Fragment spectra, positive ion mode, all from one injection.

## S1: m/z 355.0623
{105.0332, 100} "C7H5O+"
{355.0623, 30} "C19H15O5S+ (precursor)"
{265.0311, 10} "C16H9O2S+ (loss of C3H6O3)"
{237.0363, 8} "C15H9OS+ (loss of C4H6O4)"
{167.0699, 8}
{233.0589, 7} "C16H9O2+ (loss of C3H6O3S)"
{309.0570, 5} "C18H13O3S+ (loss of CH2O2)"
{106.0365, 4}
{251.0696, 4}
{95.0489, 3}
-> Ion formula C19H15O5S+; adduct and structure open. It comes off at 5.0 min.

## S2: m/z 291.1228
{257.0800, 100} "C15H13O4+ (loss of CH6O)"
{275.0905, 33} "C15H15O5+ (loss of CH4)"
{229.0853, 24} "C14H13O3+ (loss of C2H6O2)"
{151.1112, 15} "C10H15O+ (loss of C6H4O4)"
{275.1995, 13}
{258.0833, 8}
{95.0488, 7} "C6H7O+ (loss of C10H12O4)"
{201.0904, 7} "C13H13O2+ (loss of C3H6O3)"
{99.0801, 7} "C6H11O+ (loss of C10H8O4)"
{71.0854, 7} "C5H11+"
{95.0852, 6} "C7H11+ (loss of C9H8O5)"
{245.1069, 6}
{67.0542, 6} "C5H7+"
{239.0694, 5} "C15H11O3+ (loss of CH8O2)"
{81.0696, 5} "C6H9+"
{213.0905, 5} "C14H13O2+ (loss of C2H6O3)"
{109.1009, 5} "C8H13+ (loss of C8H6O5)"
{177.1270, 5} "C12H17O+ (loss of C4H2O4)"
{159.1163, 5} "C12H15+ (loss of C4H4O5)"
{107.0852, 5} "C8H11+ (loss of C8H8O5)"
{93.0696, 5} "C7H9+ (loss of C9H10O5)"
{219.1735, 4}
{231.1006, 4} "C14H15O3+ (loss of C2H4O2)"
{119.0853, 4} "C9H11+ (loss of C7H8O5)"
{133.1008, 4} "C10H13+ (loss of C6H6O5)"
{211.0749, 4} "C14H11O2+ (loss of C2H8O3)"
{145.1007, 4}
{105.0696, 4}
{257.1883, 4}
{149.0957, 3}
{69.0333, 3}
{163.1110, 3}
{197.0590, 3}
{141.0907, 3}
{137.0957, 3}
-> Ion formula C16H19O5+; adduct and structure open. It comes off at 5.0 min.

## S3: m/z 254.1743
{137.1321, 100} "C10H17+ (loss of C4H7NO3)"
{95.0852, 66} "C7H11+ (loss of C7H13NO3)"
{109.1008, 35} "C8H13+ (loss of C6H11NO3)"
{81.0696, 33} "C6H9+ (loss of C8H15NO3)"
{254.1741, 20} "C14H24NO3+ (precursor)"
{123.1164, 14} "C9H15+ (loss of C5H9NO3)"
{165.1268, 12} "C11H17O+ (loss of C3H7NO2)"
{107.0852, 10} "C8H11+ (loss of C6H13NO3)"
{90.0547, 8} "C3H8NO2+ (loss of C11H16O)"
{194.1534, 7} "C12H20NO+ (loss of C2H4O2)"
{236.1637, 5} "C14H22NO2+ (loss of H2O)"
{57.0700, 5} "C4H9+ (loss of C10H15NO3)"
{109.0645, 5} "C7H9O+ (loss of C7H15NO2)"
{147.1163, 4} "C11H15+ (loss of C3H9NO3)"
{67.0541, 4}
{138.1353, 3}
{121.1008, 3}
-> Ion formula C14H24NO3+; adduct and structure open. It comes off at 5.0 min.

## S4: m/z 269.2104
{109.1008, 100} "C8H13+ (loss of C8H16O3)"
{95.0852, 55} "C7H11+ (loss of C9H18O3)"
{237.1841, 30} "C15H25O2+ (loss of CH4O)"
{121.1008, 25}
{219.1736, 23} "C15H23O+ (loss of CH6O2)"
{163.1475, 23} "C12H19+ (loss of C4H10O3)"
{107.0852, 22} "C8H11+ (loss of C8H18O3)"
{93.0696, 18} "C7H9+ (loss of C9H20O3)"
{81.0696, 18} "C6H9+ (loss of C10H20O3)"
{69.0697, 16} "C5H9+"
{149.0956, 15}
{67.0541, 12} "C5H7+"
{201.1631, 12} "C15H21+ (loss of CH8O3)"
{167.1062, 12} "C10H15O2+ (loss of C6H14O)"
{57.0700, 12} "C4H9+"
{141.0906, 11} "C8H13O2+ (loss of C8H16O)"
{83.0852, 11} "C6H11+ (loss of C10H18O3)"
{191.1788, 10} "C14H23+ (loss of C2H6O3)"
{181.1218, 9} "C11H17O2+ (loss of C5H12O)"
{97.1009, 9} "C7H13+ (loss of C9H16O3)"
{123.1163, 9} "C9H15+ (loss of C7H14O3)"
{135.1164, 9} "C10H15+ (loss of C6H14O3)"
{153.0905, 9} "C9H13O2+ (loss of C7H16O)"
{125.0957, 8} "C8H13O+ (loss of C8H16O2)"
{99.0801, 8} "C6H11O+ (loss of C10H18O2)"
{251.1637, 8}
{135.0800, 7} "C9H11O+ (loss of C7H18O2)"
{147.1164, 7} "C11H15+ (loss of C5H14O3)"
{85.0645, 7} "C5H9O+ (loss of C11H20O2)"
{119.0852, 7} "C9H11+ (loss of C7H18O3)"
{209.1896, 7} "C14H25O+ (loss of C2H4O2)"
{111.0800, 7} "C7H11O+ (loss of C9H18O2)"
{159.1163, 7}
{163.1112, 7}
{137.0957, 7} "C9H13O+ (loss of C7H16O2)"
{161.1320, 6}
-> Ion formula C16H29O3+; adduct and structure open. It comes off at 4.9 min.
Structure candidates for C16H28O3 [M+H]+, most likely first: 0.28 COC(C)(C)CCCC(C)CC=CC(C)=CC(=O)O; 0.72 not listed

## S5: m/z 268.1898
{95.0853, 100} "C7H11+ (loss of C8H15NO3)"
{137.1321, 57} "C10H17+ (loss of C5H9NO3)"
{165.1269, 39} "C11H17O+ (loss of C4H9NO2)"
{81.0697, 21} "C6H9+ (loss of C9H17NO3)"
{109.1009, 16} "C8H13+ (loss of C7H13NO3)"
{123.0801, 13} "C8H11O+ (loss of C7H15NO2)"
{86.0598, 13} "C4H8NO+ (loss of C11H18O2)"
{268.1903, 12} "C15H26NO3+ (precursor)"
{147.1164, 12} "C11H15+ (loss of C4H11NO3)"
{107.0852, 12} "C8H11+ (loss of C7H15NO3)"
{198.1120, 11} "C10H16NO3+ (loss of C5H10)"
{123.1164, 11} "C9H15+ (loss of C6H11NO3)"
{121.1008, 9}
{57.0700, 7} "C4H9+"
{93.0696, 7} "C7H9+ (loss of C8H17NO3)"
{109.0645, 6} "C7H9O+ (loss of C8H17NO2)"
{67.0541, 6} "C5H7+"
{95.0489, 6} "C6H7O+ (loss of C9H19NO2)"
{69.0697, 5} "C5H9+ (loss of C10H17NO3)"
{112.0754, 5} "C6H10NO+ (loss of C9H16O2)"
{119.0852, 4} "C9H11+ (loss of C6H15NO3)"
{223.1686, 4} "C14H23O2+ (loss of CH3NO)"
{152.1064, 4}
{156.0649, 4}
{133.1008, 4}
{167.1061, 4}
{105.0695, 3}
{221.1528, 3}
{205.1582, 3}
{149.1319, 3}
-> Ion formula C15H26NO3+; adduct and structure open. It comes off at 5.0 min.

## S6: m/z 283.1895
{247.1684, 100} "C16H23O2+ (loss of 2 H2O)"
{139.0749, 14} "C8H11O2+ (loss of C8H16O2)"
{229.1579, 12} "C16H21O+ (loss of 3 H2O)"
{265.1793, 11} "C16H25O3+ (loss of H2O)"
{248.1717, 8}
{127.1113, 8} "C8H15O+ (loss of C8H12O3)"
{99.0801, 8} "C6H11O+ (loss of C10H16O3)"
{71.0854, 6} "C5H11+"
{149.0957, 4} "C10H13O+ (loss of C6H14O3)"
{211.1475, 4} "C16H19+ (loss of H8O4)"
{109.1008, 4}
{201.1632, 4}
{151.0749, 3}
{219.1735, 3}
{121.1008, 3}
{131.0851, 3}
{167.1060, 3}
-> Ion formula C16H27O4+; adduct and structure open. It comes off at 5.0 min.

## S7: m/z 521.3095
{85.0645, 100} "C5H9O+"
{283.1682, 92} "C19H23O2+"
{113.0593, 81} "C6H9O2+"
{301.1786, 72} "C19H25O3+"
{503.2986, 71} "C29H43O7+ (loss of H2O)"
{265.1579, 45} "C19H21O+"
{313.2151, 45} "C21H29O2+"
{253.1942, 45} "C19H25+"
{159.0799, 39} "C11H11O+"
{67.0541, 34} "C5H7+"
{173.0955, 33} "C12H13O+"
{223.1473, 33} "C17H19+"
{95.0488, 33} "C6H7O+"
{445.2568, 28} "C26H37O6+ (loss of C3H8O2)"
{425.2670, 23} "C27H37O4+ (loss of C2H8O4)"
{295.2042, 23} "C21H27O+"
{191.1060, 22} "C12H15O2+"
{109.1008, 22} "C8H13+"
{171.1162, 19} "C13H15+"
{187.1111, 19} "C13H15O+"
{277.1938, 16} "C21H25+"
{485.2879, 15} "C29H41O6+ (loss of 2 H2O)"
{109.0644, 15} "C7H9O+"
{133.1007, 14} "C10H13+"
{521.3090, 14} "C29H45O8+ (precursor)"
{161.0955, 14} "C11H13O+"
{221.1319, 14} "C17H17+"
{185.1318, 14} "C14H17+"
{407.2563, 13} "C27H35O3+ (loss of C2H10O5)"
{183.1162, 13} "C14H15+"
{55.0180, 13} "C3H3O+"
{125.0957, 13} "C8H13O+"
{199.1475, 12} "C15H19+"
{504.3023, 12}
{95.0852, 12} "C7H11+"
{159.1161, 12} "C12H15+"
-> Ion formula C29H45O8+; adduct and structure open. It comes off at 5.0 min.

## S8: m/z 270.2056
{86.0598, 100} "C4H8NO+ (loss of C11H20O2)"
{104.0703, 64} "C4H10NO2+ (loss of C11H18O)"
{270.2056, 57} "C15H28NO3+ (precursor)"
{83.0853, 34} "C6H11+ (loss of C9H17NO3)"
{111.0801, 30} "C7H11O+ (loss of C8H17NO2)"
{95.0853, 30} "C7H11+ (loss of C8H17NO3)"
{109.1009, 30} "C8H13+ (loss of C7H15NO3)"
{167.1425, 29} "C11H19O+ (loss of C4H9NO2)"
{69.0698, 29} "C5H9+"
{107.0852, 29} "C8H11+ (loss of C7H17NO3)"
{149.1320, 27} "C11H17+ (loss of C4H11NO3)"
{121.1008, 16}
{81.0697, 13} "C6H9+ (loss of C9H19NO3)"
{93.0696, 12} "C7H9+ (loss of C8H19NO3)"
{87.0438, 12} "C4H7O2+ (loss of C11H21NO)"
{123.1164, 12} "C9H15+ (loss of C6H13NO3)"
{97.1009, 9} "C7H13+ (loss of C8H15NO3)"
{57.0700, 9} "C4H9+"
{55.0544, 7} "C4H7+"
{97.0645, 6} "C6H9O+ (loss of C9H19NO2)"
{85.0646, 6} "C5H9O+ (loss of C10H19NO2)"
{125.0957, 5} "C8H13O+ (loss of C7H15NO2)"
{67.0541, 5} "C5H7+"
{151.1113, 4}
{252.1955, 4}
{69.0333, 3}
{71.0491, 3}
-> Ion formula C15H28NO3+; adduct and structure open. It comes off at 5.0 min.

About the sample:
Species: Alternaria
Mass spectrometer: Q Exactive
Preparation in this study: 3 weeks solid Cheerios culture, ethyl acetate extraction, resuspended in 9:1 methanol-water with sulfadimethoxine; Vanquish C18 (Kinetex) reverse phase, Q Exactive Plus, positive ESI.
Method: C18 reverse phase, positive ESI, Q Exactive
Material: fungal culture extract
Extract: ethyl acetate
Time: 3 weeks
Title: Chemical and Genetic Fungal Diversity
